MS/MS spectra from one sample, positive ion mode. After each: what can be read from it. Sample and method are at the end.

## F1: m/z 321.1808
83.085: 167 (C6H11+)
108.081: 231 (C7H10N+)
122.099: 35
123.079: 50
126.091: 358 (C7H12NO+)
127.095: 47
136.077: 198
150.092: 474 (C9H12NO+)
151.097: 34
168.102: 1000 (C9H14NO2+)
169.105: 47
178.086: 357 (C10H12NO2+)
196.096: 536 (C10H14NO3+)
197.102: 59
215.129: 116 (C11H19O4+)
261.159: 129 (C15H21N2O2+ (loss of C2H4O2))
275.175: 229 (C16H23N2O2+ (loss of CH2O2))
293.183: 313
294.189: 54
303.171: 748 (C17H23N2O3+ (loss of H2O))
304.175: 149
321.180: 754 (C17H25N2O4+ precursor)
Identity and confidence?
Ion C17H25N2O4+, likely [M+H]+ of C17H24N2O4; structure open. Elutes at 215 s.

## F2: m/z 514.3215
80.055: 94
89.059: 790 (C4H9O2+)
102.068: 207
124.080: 158
133.085: 1000 (C6H13O3+)
144.078: 125
146.092: 106
155.099: 183
166.093: 120
168.107: 112
177.112: 381 (C8H17O4+)
199.126: 133
215.126: 526
216.130: 87
221.139: 269 (C10H21O5+)
243.151: 112
259.153: 86 (C13H23O5+)
303.178: 90
479.285: 275 (C23H43O10+ (loss of H2O + NH3))
497.294: 247 (C23H45O11+ (loss of NH3))
511.604: 76
514.319: 363 (C23H48NO11+ precursor)
Which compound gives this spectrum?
Ion C23H48NO11+, likely [M+NH4]+ of C23H44O11; structure open. Elutes at 233 s.
Possible structures for C23H44O11 [M+NH4]+ (probability): O=C(O)CCCCCCCC(=O)OCCOCCOCCOCCOCCOCCOCCO (in silico), p=0.18 | something else, p=0.82

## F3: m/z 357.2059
109.100: 52 (C8H13+)
121.065: 300 (C8H9O+)
135.080: 157 (C9H11O+)
147.080: 202 (C10H11O+)
151.112: 46 (C10H15O+)
159.080: 61 (C11H11O+)
161.096: 79 (C11H13O+)
171.080: 63 (C12H11O+)
173.096: 137 (C12H13O+)
177.128: 81 (C12H17O+)
203.143: 71 (C14H19O+)
225.127: 117 (C16H17O+)
241.121: 47 (C16H17O2+)
253.159: 96 (C18H21O+)
265.158: 163 (C19H21O+ (loss of C3H8O3))
293.189: 225 (C21H25O+ (loss of CH2O2 + H2O))
294.193: 48
311.201: 332 (C21H27O2+ (loss of CH2O2))
312.204: 75
339.195: 1000 (C22H27O3+ (loss of H2O))
340.198: 204
357.206: 94 (C22H29O4+ precursor)
Which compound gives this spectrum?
Composition C22H29O4+; not identified further. Elutes at 250 s.

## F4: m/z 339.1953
115.055: 104
121.064: 1000 (C8H9O+)
128.063: 133
133.102: 138
135.081: 457 (C9H11O+)
143.082: 102
147.081: 518 (C10H11O+)
159.082: 262
161.097: 370 (C11H13O+)
171.077: 165
173.096: 265 (C12H13O+)
177.127: 235 (C12H17O+)
189.127: 118 (C13H17O+)
199.110: 111 (C14H15O+)
225.127: 103 (C16H17O+)
241.123: 103 (C16H17O2+ (loss of C6H10O))
253.158: 160 (C18H21O+ (loss of C4H6O2))
265.157: 413 (C19H21O+ (loss of C3H6O2))
293.189: 627 (C21H25O+ (loss of CH2O2))
311.200: 253 (C21H27O2+ (loss of CO))
312.204: 144
339.193: 833 (C22H27O3+ precursor)
What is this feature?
Composition C22H27O3+; not identified further. Elutes at 250 s.

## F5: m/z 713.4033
121.064: 96 (C8H9O+)
135.081: 76 (C9H11O+)
147.081: 75
159.080: 34
171.081: 35
173.096: 57 (C12H13O+)
177.127: 51 (C12H17O+)
203.144: 48
225.127: 67 (C16H17O+)
241.121: 38
253.160: 63
265.159: 123 (C19H21O+)
267.175: 39
293.189: 167 (C21H25O+)
294.193: 48
311.200: 200 (C21H27O2+)
339.196: 793 (C22H27O3+)
340.199: 181
341.204: 39
357.206: 1000 (C22H29O4+)
358.211: 214
359.215: 47
Which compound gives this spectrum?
Composition C44H57O8+; not identified further. Class: Steroids and steroid derivatives. Elutes at 251 s.

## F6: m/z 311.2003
81.069: 98 (C6H9+)
121.065: 357 (C8H9O+)
122.067: 71
123.119: 114
131.087: 57
133.101: 75 (C10H13+)
135.081: 115 (C9H11O+)
137.096: 142 (C9H13O+)
147.082: 89
159.081: 177
171.086: 69
173.095: 178 (C12H13O+)
177.128: 207 (C12H17O+)
187.114: 64
189.126: 64 (C13H17O+)
199.108: 63
203.140: 71
253.158: 82 (C18H21O+ (loss of C3H6O))
254.158: 61
267.171: 102
293.188: 443 (C21H25O+ (loss of H2O))
311.198: 1000 (C21H27O2+ precursor)
What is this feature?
Composition C21H27O2+; not identified further. Possibly formed in the source. Elutes at 251 s.

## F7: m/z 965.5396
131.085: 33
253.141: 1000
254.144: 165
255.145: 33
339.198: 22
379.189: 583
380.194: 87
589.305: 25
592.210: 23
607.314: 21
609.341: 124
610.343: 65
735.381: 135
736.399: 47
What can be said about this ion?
Not annotated. Elutes at 254 s.

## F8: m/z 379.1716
79.054: 116 (C6H7+)
93.071: 144
94.073: 29
121.102: 919 (C9H13+)
133.086: 42 (C6H13O3+)
135.080: 37 (C9H11O+)
135.117: 28
139.108: 60 (C7H16NaO+)
177.126: 108 (C12H17O+)
181.124: 124
195.149: 45
199.112: 28
237.144: 171 (C12H22NaO3+)
241.142: 163
261.138: 35
301.163: 494
302.169: 124
303.179: 47 (C15H27O6+ (loss of C3HNaO))
319.151: 285 (C16H24NaO5+ (loss of C2H4O2))
320.170: 41
321.168: 82
379.170: 1000 (C18H28NaO7+ precursor)
What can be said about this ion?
Ion C18H28NaO7+, likely [M+Na]+ of C18H28O7; structure open. Class: Carboxylic acids and derivatives. Elutes at 281 s.

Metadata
Species: Homo sapiens
Instrument: maXis
Study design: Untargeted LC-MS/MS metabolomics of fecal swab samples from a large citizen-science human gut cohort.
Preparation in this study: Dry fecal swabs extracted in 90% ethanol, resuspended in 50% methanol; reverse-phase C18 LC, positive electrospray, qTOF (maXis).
Sample metadata: clinical group: unhealthy (not otherwise specified); material: feces; extract: 90% ethanol, resuspended in 50% methanol
Study: AmericanGut3K dataset
